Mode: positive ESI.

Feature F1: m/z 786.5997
strong (>30%): 184.073 [C5H15NO4P+]
medium (5-30%): 605.544 606.543 [C38H72NO4+] 786.593 [C44H85NO8P+ (precursor)]
Best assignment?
PC 36:2, C44H84NO8P, [M+H]+; phosphatidylcholine by its class-specific fragments. Sum composition; the individual chains are not resolved. It comes off at 8.8 min.

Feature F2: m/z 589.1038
strong (>30%): 89.059 [C4H9O2+] 102.068 133.085 177.111
medium (5-30%): 73.029 [C3H5O2+] 80.055 87.044 [C4H7O2+] 124.081 146.093 166.089
Annotation?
C19H19F2N8O12+ fits the precursor and fragments; [M+H]+ of C19H18F2N8O12. Structure not assigned. It comes off at 4.6 min.

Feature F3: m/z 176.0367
strong (>30%): 58.997 84.045 [C4H6NO+ (C2H4O2S lost)] 86.006 [C3H4NS+ (C3H6O3 lost)] 112.022 [C5H6NS+ (CH2O2 + H2O lost)]
medium (5-30%): 57.991 [CNO2+] 85.012 86.990 [C3H3OS+ (C3H7NO2 lost)] 105.000 [C3H5O2S+ (C3H5NO lost)] 114.019 [C4H4NO3+ (C2H6S lost)] 130.032 [C5H8NOS+ (CH2O2 lost)]
What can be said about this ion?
Ion formula C6H10NO3S+; adduct and structure open. Class: Carboxylic acids and derivatives. It comes off at 0.4 min.
Structure candidates for C6H9NO3S [M+H]+, most likely first: 2-acetyl-1,3-thiazolidine-4-carboxylic acid, CC(=O)C1NC(C(=O)O)CS1 0.26 | O=CCC1NC(C(=O)O)CS1 (in silico) 0.05 | O=CC=CNC(CS)C(=O)O (in silico) 0.03 | other 0.66

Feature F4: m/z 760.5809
strong (>30%): 184.072 [C5H15NO4P+]
medium (5-30%): 185.077 757.513 758.008 760.578 [C42H83NO8P+ (precursor)]
Which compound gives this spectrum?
Lipid: PC 34:1 (C42H82NO8P, [M+H]+). Sum composition; the individual chains are not resolved. It comes off at 8.6 min.

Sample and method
Organism or sample type: Homo sapiens
MS platform: impact
Study design: Metabolomics of intestinal biopsies from people with inflammatory bowel disease (IBD), sampled at several time points. Runs include blanks, solvent tests, standard mixes and a pooled QC alongside the biopsy samples.
Clinical group: inflammatory bowel disease
Material: intestinal biopsy
MassIVE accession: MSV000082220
